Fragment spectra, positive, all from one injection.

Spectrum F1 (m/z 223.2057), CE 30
223.206 = 999 C15H27O+ precursor,
69.034 = 366 C4H5O+,
139.112 = 324 C9H15O+ (loss of C6H12),
153.127 = 213 C10H17O+ (loss of C5H10),
69.071 = 194 C5H9+,
81.071 = 174 C6H9+,
111.081 = 168 C7H11O+,
71.050 = 128 C4H7O+,
83.050 = 112 C5H7O+,
57.071 = 112 C4H9+,
95.086 = 105 C7H11+,
83.086 = 99 C6H11+,
151.148 = 88 C11H19+ (loss of C4H8O),
109.102 = 87 C8H13+,
97.065 = 86 C6H9O+,
55.019 = 84 C3H3O+,
93.070 = 73 C7H9+,
71.086 = 70 C5H11+,
107.086 = 64 C8H11+,
167.143 = 56 C11H19O+ (loss of C4H8),
149.132 = 56 C11H17+ (loss of C4H10O),
125.096 = 55 C8H13O+ (loss of C7H14),
121.101 = 49 C9H13+,
55.055 = 45 C4H7+,
163.148 = 40 C12H19+ (loss of C3H8O),
205.195 = 40 C15H25+ (loss of H2O),
97.102 = 39 C7H13+,
63.023 = 39 C5H3+
Call: C15H27O+; most likely C15H26O as [M+H]+. No structure assigned. Confidence 0.95.

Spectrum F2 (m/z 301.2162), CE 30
191.107 = 999 C12H15O2+,
205.123 = 364 C13H17O2+ (loss of C7H12),
301.216 = 337 C20H29O2+ precursor,
97.102 = 297 C7H13+,
149.060 = 170 C9H9O2+,
219.138 = 105 C14H19O2+ (loss of C6H10),
217.122 = 105 C14H17O2+ (loss of C6H12),
55.055 = 95 C4H7+,
259.169 = 90,
177.091 = 58 C11H13O2+,
69.070 = 53 C5H9+,
163.076 = 51 C10H11O2+,
231.137 = 47,
245.153 = 33,
131.049 = 33,
83.086 = 30,
203.107 = 29,
165.091 = 28,
111.117 = 28,
53.014 = 26,
51.021 = 26,
234.866 = 25,
209.202 = 25,
131.167 = 25,
185.096 = 24,
154.121 = 23,
133.865 = 22
Call: The ion is C20H29O2+. Confidence 1.00.
Ranked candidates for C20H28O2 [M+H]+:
- Sugiol, CC(C)c1cc2c(cc1O)C1(C)CCCC(C)(C)C1CC2=O: 0.08
- CC(C)C1=CC2=C(C(=O)C1=O)C1(C)CCCC(C)(C)C1CC2: 0.04
- other: 0.88

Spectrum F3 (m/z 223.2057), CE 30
223.206 = 999 C15H27O+ precursor,
125.096 = 232 C8H13O+ (loss of C7H14),
97.065 = 98 C6H9O+,
83.050 = 88 C5H7O+,
111.081 = 88 C7H11O+,
69.071 = 72 C5H9+,
69.034 = 54 C4H5O+,
107.086 = 54 C8H11+,
153.127 = 52 C10H17O+ (loss of C5H10),
95.086 = 51 C7H11+,
55.019 = 50 C3H3O+,
81.070 = 45 C6H9+,
83.086 = 41 C6H11+,
93.070 = 40 C7H9+,
57.071 = 36 C4H9+,
55.055 = 33 C4H7+,
109.102 = 32 C8H13+,
79.055 = 29 C6H7+,
113.097 = 26 C7H13O+,
121.101 = 26 C9H13+,
62.962 = 25,
135.117 = 24 C10H15+ (loss of C5H12O),
209.204 = 24,
71.065 = 23,
139.112 = 23 C9H15O+ (loss of C6H12),
113.967 = 23,
67.055 = 22 C5H7+,
59.023 = 21
Call: The ion is C15H27O+. Confidence 1.00.

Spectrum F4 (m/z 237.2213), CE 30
237.221 = 999 C16H29O+ precursor,
69.034 = 198 C4H5O+,
111.081 = 114 C7H11O+,
97.065 = 111 C6H9O+,
93.070 = 56 C7H9+,
95.086 = 52 C7H11+,
81.071 = 50 C6H9+,
69.071 = 41 C5H9+,
83.086 = 38 C6H11+,
107.086 = 36 C8H11+,
55.055 = 29 C4H7+,
57.071 = 26 C4H9+,
83.050 = 26 C5H7O+,
55.019 = 26 C3H3O+,
71.086 = 26 C5H11+,
97.102 = 25 C7H13+,
67.055 = 20 C5H7+,
79.055 = 18 C6H7+,
121.101 = 17 C9H13+,
109.102 = 17 C8H13+,
135.117 = 16 C10H15+,
125.096 = 14 C8H13O+,
85.102 = 13 C6H13+,
181.159 = 11 C12H21O+ (loss of C4H8),
149.133 = 10 C11H17+ (loss of C5H12O),
213.922 = 9,
231.872 = 9,
123.117 = 8 C9H15+
Call: The ion is C16H29O+. Confidence 1.00.

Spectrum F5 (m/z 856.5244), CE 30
335.258 = 999,
81.071 = 668 C6H9+,
67.055 = 473 C5H7+,
95.086 = 444 C7H11+,
613.482 = 410 C43H65S+,
561.272 = 365,
109.102 = 328 C8H13+,
93.070 = 319 C7H9+,
135.117 = 316 C10H15+,
79.055 = 303 C6H7+,
107.086 = 297 C8H11+,
121.101 = 292 C9H13+,
261.221 = 255 C18H29O+,
131.086 = 244 C10H11+,
159.117 = 213 C12H15+,
525.203 = 205 C22H37O12S+,
69.070 = 197 C5H9+,
161.132 = 196 C12H17+,
259.205 = 196,
700.122 = 194,
644.191 = 189,
742.716 = 185,
595.474 = 184 C39H63O4+,
83.086 = 178 C6H11+,
105.070 = 178 C8H9+,
333.242 = 176,
595.468 = 172,
133.101 = 170 C10H13+
Call: SQDG 18:3_18:3, C45H74O12S, [M+NH4]+; sulfoquinovosyldiacylglycerol by its class-specific fragments.
